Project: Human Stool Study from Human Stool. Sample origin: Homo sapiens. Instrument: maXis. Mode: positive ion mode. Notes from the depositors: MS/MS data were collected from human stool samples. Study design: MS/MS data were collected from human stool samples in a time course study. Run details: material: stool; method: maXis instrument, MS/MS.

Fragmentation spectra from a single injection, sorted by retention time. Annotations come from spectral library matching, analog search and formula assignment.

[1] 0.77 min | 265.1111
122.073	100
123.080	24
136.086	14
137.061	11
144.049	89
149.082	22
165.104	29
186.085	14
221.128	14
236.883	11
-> Composition C12H17N4OS+; not identified further. Likely class: Diazines. Confidence 0.98.
Peak assignments: m/z 149.082 C7H9N4+; m/z 144.049 C6H10NOS+; m/z 123.080 C8H11O+; m/z 122.073 C8H10O+•

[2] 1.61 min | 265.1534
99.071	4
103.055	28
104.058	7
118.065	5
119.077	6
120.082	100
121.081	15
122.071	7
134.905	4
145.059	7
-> Ion C14H21N2O3+, likely [M+H]+ of C14H20N2O3; structure open. Likely class: Carboxylic acids and derivatives. Confidence 0.95.
Peak assignments: m/z 120.082 C8H10N+; m/z 118.065 C8H8N+; m/z 103.055 C8H7+

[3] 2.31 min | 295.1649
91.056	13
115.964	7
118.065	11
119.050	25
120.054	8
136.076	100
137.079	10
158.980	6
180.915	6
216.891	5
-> Ion C15H23N2O4+, likely [M+H]+ of C15H22N2O4; structure open. Likely class: Carboxylic acids and derivatives. Confidence 0.97.
Peak assignments: m/z 136.076 C8H10NO+; m/z 119.050 C8H7O+; m/z 118.065 C8H8N+

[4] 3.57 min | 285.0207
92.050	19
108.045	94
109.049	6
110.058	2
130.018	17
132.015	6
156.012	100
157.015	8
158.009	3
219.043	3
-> [M+H]+ of Sulfachloropyridazine (C10H9ClN4O2S); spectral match. O=S(=O)(Nc1ccc(Cl)nn1)c1ccc(N)cc1 The spectrum does not separate it from Sulfaclozine (Nc1ccc(S(=O)(=O)Nc2cncc(Cl)n2)cc1). (Benzene and substituted derivatives).
Peak assignments: m/z 219.043 C10H8ClN4+ (loss of H2O2S); m/z 156.012 C6H6NO2S+; m/z 108.045 C6H6NO+; m/z 92.050 C6H6N+

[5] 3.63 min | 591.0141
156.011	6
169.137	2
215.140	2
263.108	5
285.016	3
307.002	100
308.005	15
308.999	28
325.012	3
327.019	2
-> Composition C20H18Cl2N8NaO4S2+; not identified further. Likely class: Benzene and substituted derivatives. Confidence 0.97.

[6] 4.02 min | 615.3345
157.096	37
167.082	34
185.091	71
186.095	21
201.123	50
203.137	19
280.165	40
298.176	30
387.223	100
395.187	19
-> Ion C27H47N6O10+, likely [M+H]+ of C27H46N6O10; structure open. Likely class: Polypeptides. Confidence 0.94.
Peak assignments: m/z 298.176 C14H24N3O4+; m/z 280.165 C14H22N3O3+; m/z 201.123 C9H17N2O3+; m/z 185.091 C8H13N2O3+; m/z 167.082 C8H11N2O2+

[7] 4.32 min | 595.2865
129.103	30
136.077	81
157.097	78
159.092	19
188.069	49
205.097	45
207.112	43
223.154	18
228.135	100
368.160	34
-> Ion C30H39N6O7+, likely [M+H]+ of C30H38N6O7; structure open. Likely class: Polypeptides. Confidence 0.93.
Peak assignments: m/z 368.160 C20H22N3O4+; m/z 228.135 C10H18N3O3+; m/z 223.154 C10H23O5+; m/z 207.112 C11H15N2O2+; m/z 205.097 C11H13N2O2+; m/z 159.092 C10H11N2+; m/z 157.097 C7H13N2O2+; m/z 136.077 C8H10NO+; m/z 129.103 C6H13N2O+

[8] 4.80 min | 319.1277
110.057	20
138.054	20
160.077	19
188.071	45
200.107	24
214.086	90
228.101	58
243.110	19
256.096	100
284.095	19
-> Tentative composition C16H19N2O5+. Confidence 0.77.
Candidates for C16H18N2O5 [M+H]+, with the chance of each: 0.05 CCCc1cccc2c1C(=O)N(C(CCC(=O)O)C(N)=O)C2=O; 0.05 CC(C)c1cccc2c1C(=O)N(C(CCC(=O)O)C(N)=O)C2=O; 0.90 something else
Peak assignments: m/z 256.096 C15H14NO3+ (loss of CH5NO2); m/z 228.101 C14H14NO2+ (loss of C2H5NO3); m/z 214.086 C13H12NO2+; m/z 200.107 C13H14NO+; m/z 188.071 C11H10NO2+

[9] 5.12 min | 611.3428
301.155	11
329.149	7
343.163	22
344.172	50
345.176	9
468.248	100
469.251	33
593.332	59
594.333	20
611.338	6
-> Ion C33H47N4O7+, likely [M+H]+ of C33H46N4O7; structure open. Likely class: Tetrapyrroles and derivatives. Confidence 0.99.
Candidates for C33H46N4O7 [M+H]+, with the chance of each: 0.06 CCC1C(C=C2NC(Cc3[nH]c(CC4NC(=O)C(C(C)O)=C4C)c(C)c3CCC(=O)O)=C(CCC(=O)O)C2C)NC(=O)C1C; 0.06 CC=C1C(O)NC(Cc2[nH]c(C=c3[nH]c(=C(O)C4NC(=O)C(C)C4CC)c(C)c3CCC(=O)O)c(CCC(=O)O)c2C)C1C; 0.88 something else
Peak assignments: m/z 611.338 C33H47N4O7+ precursor; m/z 593.332 C33H45N4O6+ (loss of H2O); m/z 468.248 C26H34N3O5+; m/z 344.172 C16H26NO7+; m/z 329.149 C18H21N2O4+; m/z 301.155 C17H21N2O3+

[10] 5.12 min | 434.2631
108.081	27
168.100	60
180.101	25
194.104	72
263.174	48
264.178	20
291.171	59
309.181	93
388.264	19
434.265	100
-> Composition C23H36N3O5+; not identified further. Confidence 0.94.
Peak assignments: m/z 434.265 C23H36N3O5+ precursor; m/z 309.181 C16H25N2O4+; m/z 291.171 C16H23N2O3+; m/z 263.174 C15H23N2O2+; m/z 194.104 C10H14N2O2+•; m/z 108.081 C7H10N+

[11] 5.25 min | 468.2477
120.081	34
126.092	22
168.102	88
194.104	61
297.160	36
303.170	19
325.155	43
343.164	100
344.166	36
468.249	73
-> Precursor ion composition C26H34N3O5+; no structure assigned.
Peak assignments: m/z 468.249 C26H34N3O5+ precursor; m/z 343.164 C19H23N2O4+; m/z 325.155 C19H21N2O3+; m/z 303.170 C17H23N2O3+; m/z 297.160 C18H21N2O2+; m/z 194.104 C10H14N2O2+•; m/z 168.102 C9H14NO2+; m/z 126.092 C7H12NO+; m/z 120.081 C8H10N+

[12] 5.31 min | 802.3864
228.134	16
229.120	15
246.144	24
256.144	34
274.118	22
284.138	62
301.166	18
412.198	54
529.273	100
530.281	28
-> Ion C40H52N9O9+, likely [M+H]+ of C40H51N9O9; structure open. Likely class: Carboxylic acids and derivatives. Confidence 0.91.
Candidates for C40H51N9O9 [M+H]+, with the chance of each: 0.18 CC(C)C(NC(=O)C(CCC(N)=O)NC(=O)C(Cc1c[nH]c2ccccc12)NC(=O)C1CCCN1C(=O)C(Cc1c[nH]c2ccccc12)NC(=O)C(N)CO)C(=O)O (in silico); 0.82 something else
Peak assignments: m/z 274.118 C14H16N3O3+; m/z 256.144 C15H18N3O+; m/z 228.134 C10H18N3O3+

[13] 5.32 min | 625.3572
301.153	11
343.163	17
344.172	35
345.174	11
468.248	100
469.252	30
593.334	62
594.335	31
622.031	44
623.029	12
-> Ion C34H49N4O7+, likely [M+H]+ of C34H48N4O7; structure open. Likely class: Tetrapyrroles and derivatives. Confidence 0.93.
Peak assignments: m/z 593.334 C33H45N4O6+ (loss of CH4O); m/z 468.248 C26H34N3O5+; m/z 344.172 C16H26NO7+; m/z 301.153 C14H23NO6+•

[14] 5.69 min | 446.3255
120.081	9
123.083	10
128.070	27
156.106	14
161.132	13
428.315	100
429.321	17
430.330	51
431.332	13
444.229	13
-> Composition C27H44NO4+; not identified further. Confidence 0.97.
Peak assignments: m/z 428.315 C27H42NO3+ (loss of H2O); m/z 161.132 C12H17+; m/z 128.070 C6H10NO2+; m/z 120.081 C8H10N+

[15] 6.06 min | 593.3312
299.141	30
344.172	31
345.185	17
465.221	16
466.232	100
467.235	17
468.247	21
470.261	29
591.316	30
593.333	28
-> Ion C33H45N4O6+, likely [M+H]+ of C33H44N4O6; structure open. Likely class: Tetrapyrroles and derivatives. Confidence 0.92.
Candidates for C33H44N4O6 [M+H]+, with the chance of each: 0.30 C=CC1=C(C)C(Cc2[nH]c(Cc3[nH]c(CC4NC(=O)C(C)C4CC)c(C)c3CCC(=O)O)c(CCC(=O)O)c2C)NC1=O; 0.05 CCC=C(C)C(Cc1[nH]c(C=C2N=C(CC3NC(=O)C(C)=C3CC)C(C)=C2CCC(=O)O)c(CCC(=O)O)c1C)NC=O; 0.65 something else
Peak assignments: m/z 593.333 C33H45N4O6+ precursor; m/z 468.247 C26H34N3O5+; m/z 466.232 C26H32N3O5+; m/z 345.185 C24H25O2+; m/z 344.172 C19H24N2O4+•; m/z 299.141 C17H19N2O3+

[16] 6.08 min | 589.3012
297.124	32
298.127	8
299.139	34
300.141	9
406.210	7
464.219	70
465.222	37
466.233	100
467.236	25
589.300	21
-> Ion C33H41N4O6+, likely [M+H]+ of C33H40N4O6; structure open. Likely class: Tetrapyrroles and derivatives. Confidence 0.95.
Candidates for C33H40N4O6 [M+H]+, with the chance of each: 0.12 CC=C1C(=CC2=NC(=Cc3[nH]c(CC4NC(=O)C(CC)=C4C)c(C)c3CCC(=O)O)C(CCC(=O)O)=C2C)NC(=O)C1C (in silico); 0.88 something else
Peak assignments: m/z 589.300 C33H41N4O6+ precursor; m/z 466.233 C26H32N3O5+; m/z 464.219 C26H30N3O5+; m/z 299.139 C17H19N2O3+; m/z 297.124 C17H17N2O3+

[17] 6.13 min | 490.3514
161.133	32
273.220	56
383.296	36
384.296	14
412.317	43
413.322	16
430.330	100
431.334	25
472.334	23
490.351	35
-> Ion C29H48NO5+, likely [M+H]+ of C29H47NO5; structure open. Likely class: Steroids and steroid derivatives. Confidence 0.91.
Candidates for C29H47NO5 [M+H]+, with the chance of each: 0.15 CC(=O)OC1CC(CO)CNC12OC1CC3C4CCC5CC(O)CCC5(C)C4CCC3(C)C1C2C (in silico); 0.03 CC(=O)OC1CCC2(C)C(CCC3C2CCC2(C)C3CC3OC4(NCC(CO)CC4O)C(C)C32)C1 (in silico); 0.82 something else
Peak assignments: m/z 490.351 C29H48NO5+ precursor; m/z 430.330 C27H44NO3+ (loss of C2H4O2); m/z 383.296 C26H39O2+; m/z 273.220 C19H29O+; m/z 161.133 C12H17+

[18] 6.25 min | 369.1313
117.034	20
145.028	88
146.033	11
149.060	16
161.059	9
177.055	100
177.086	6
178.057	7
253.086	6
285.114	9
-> [M+H]+ of C21H20O6: curcumin, COc1cc(C=CC(=O)CC(=O)C=Cc2ccc(O)c(OC)c2)ccc1O, or an isomer much like it. Likely class: Diarylheptanoids. Confidence 0.96.
Candidates for C21H20O6 [M+H]+, with the chance of each: 0.42 curcumin, COc1cc(C=CC(=O)CC(=O)C=Cc2ccc(O)c(OC)c2)ccc1O; 0.58 something else
Peak assignments: m/z 253.086 C16H13O3+; m/z 177.055 C10H9O3+; m/z 149.060 C9H9O2+; m/z 145.028 C9H5O2+; m/z 117.034 C8H5O+

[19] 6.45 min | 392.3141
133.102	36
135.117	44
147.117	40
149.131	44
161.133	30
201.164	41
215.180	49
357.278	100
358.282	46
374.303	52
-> Composition C24H42NO3+; not identified further. Likely class: Steroids and steroid derivatives. Confidence 0.90.
Peak assignments: m/z 357.278 C24H37O2+ (loss of H2O + NH3); m/z 215.180 C16H23+; m/z 201.164 C15H21+; m/z 161.133 C12H17+; m/z 147.117 C11H15+; m/z 135.117 C10H15+; m/z 133.102 C10H13+

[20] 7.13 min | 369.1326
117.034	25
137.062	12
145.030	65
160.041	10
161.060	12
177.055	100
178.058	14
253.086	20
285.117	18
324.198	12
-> Ion C21H21O6+, likely [M+H]+ of C21H20O6; structure open. Confidence 0.90.
Peak assignments: m/z 253.086 C16H13O3+; m/z 177.055 C10H9O3+; m/z 161.060 C10H9O2+; m/z 145.030 C9H5O2+; m/z 117.034 C8H5O+

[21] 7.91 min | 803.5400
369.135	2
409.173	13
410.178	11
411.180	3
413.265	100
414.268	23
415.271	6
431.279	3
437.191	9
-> Composition C48H76NaO8+; not identified further. Likely class: Steroids and steroid derivatives. Confidence 0.98.
Peak assignments: m/z 413.265 C24H38NaO4+

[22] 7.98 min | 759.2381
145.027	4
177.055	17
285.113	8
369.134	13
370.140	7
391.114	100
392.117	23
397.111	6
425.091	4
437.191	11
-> Composition C42H40NaO12+; not identified further. Likely class: Diarylheptanoids. Confidence 0.99.
Peak assignments: m/z 437.191 C33H25O+; m/z 369.134 C21H21O6+; m/z 285.113 C17H17O4+; m/z 177.055 C10H9O3+

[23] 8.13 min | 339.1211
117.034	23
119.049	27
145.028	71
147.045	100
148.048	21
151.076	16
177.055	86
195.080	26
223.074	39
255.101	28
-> C20H18O5, [M+H]+: Demethoxycurcumin or an isomer (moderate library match). COc1cc(C=CC(=O)CC(=O)C=Cc2ccc(O)cc2)ccc1O. (Diarylheptanoids).
Peak assignments: m/z 255.101 C16H15O3+ (loss of C4H4O2); m/z 195.080 C14H11O+; m/z 177.055 C10H9O3+; m/z 151.076 C9H11O2+; m/z 147.045 C9H7O2+; m/z 145.028 C9H5O2+; m/z 119.049 C8H7O+; m/z 117.034 C8H5O+

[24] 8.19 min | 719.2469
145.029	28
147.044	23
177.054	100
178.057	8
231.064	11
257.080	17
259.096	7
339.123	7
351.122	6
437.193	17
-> No confident match or formula.

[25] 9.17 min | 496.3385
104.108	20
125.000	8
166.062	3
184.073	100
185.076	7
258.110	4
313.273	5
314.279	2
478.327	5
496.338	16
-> Level 3: LPC 16:0 | C24H50NO7P | [M+H]+.
Peak assignments: m/z 496.338 C24H51NO7P+ precursor; m/z 478.327 C24H49NO6P+ (loss of H2O); m/z 313.273 C19H37O3+; m/z 184.073 C5H15NO4P+; m/z 125.000 C2H6O4P+; m/z 104.108 C5H14NO+

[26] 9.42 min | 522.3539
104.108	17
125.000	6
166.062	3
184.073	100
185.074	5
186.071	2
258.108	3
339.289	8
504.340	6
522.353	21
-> Fragments are those of a lysophosphatidylcholine. Mass fits LPC 18:1, C26H52NO7P, as [M+H]+. The chain is known only by its carbons and double bonds.
Peak assignments: m/z 522.353 C26H53NO7P+ precursor; m/z 339.289 C21H39O3+; m/z 184.073 C5H15NO4P+; m/z 125.000 C2H6O4P+; m/z 104.108 C5H14NO+

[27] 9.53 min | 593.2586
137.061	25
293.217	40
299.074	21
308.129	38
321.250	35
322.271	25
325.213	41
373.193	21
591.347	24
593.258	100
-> No confident match or formula.

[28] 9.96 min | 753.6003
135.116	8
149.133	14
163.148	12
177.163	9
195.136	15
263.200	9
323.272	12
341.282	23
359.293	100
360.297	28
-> Composition C48H81O6+; not identified further. Likely class: Steroids and steroid derivatives. Confidence 1.00.
Peak assignments: m/z 359.293 C24H39O2+; m/z 341.282 C24H37O+; m/z 323.272 C24H35+; m/z 263.200 C17H27O2+; m/z 177.163 C13H21+; m/z 163.148 C12H19+; m/z 149.133 C11H17+; m/z 135.116 C10H15+

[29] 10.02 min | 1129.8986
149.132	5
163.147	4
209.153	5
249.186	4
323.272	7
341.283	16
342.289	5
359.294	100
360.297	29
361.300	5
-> Unknown.

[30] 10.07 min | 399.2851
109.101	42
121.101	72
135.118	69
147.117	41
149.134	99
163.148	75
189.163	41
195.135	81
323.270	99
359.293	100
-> [M+Na]+, C24H40O3, CC(CCC(=O)O)C1CCC2C3CCC4CC(O)CCC4(C)C3CCC12C, Lithocholic acid [level 2]. Belongs to Lipids and lipid-like molecules > Steroids and steroid derivatives.
Peak assignments: m/z 195.135 C10H20NaO2+; m/z 163.148 C12H19+; m/z 147.117 C11H15+; m/z 135.118 C10H15+; m/z 121.101 C9H13+; m/z 109.101 C8H13+
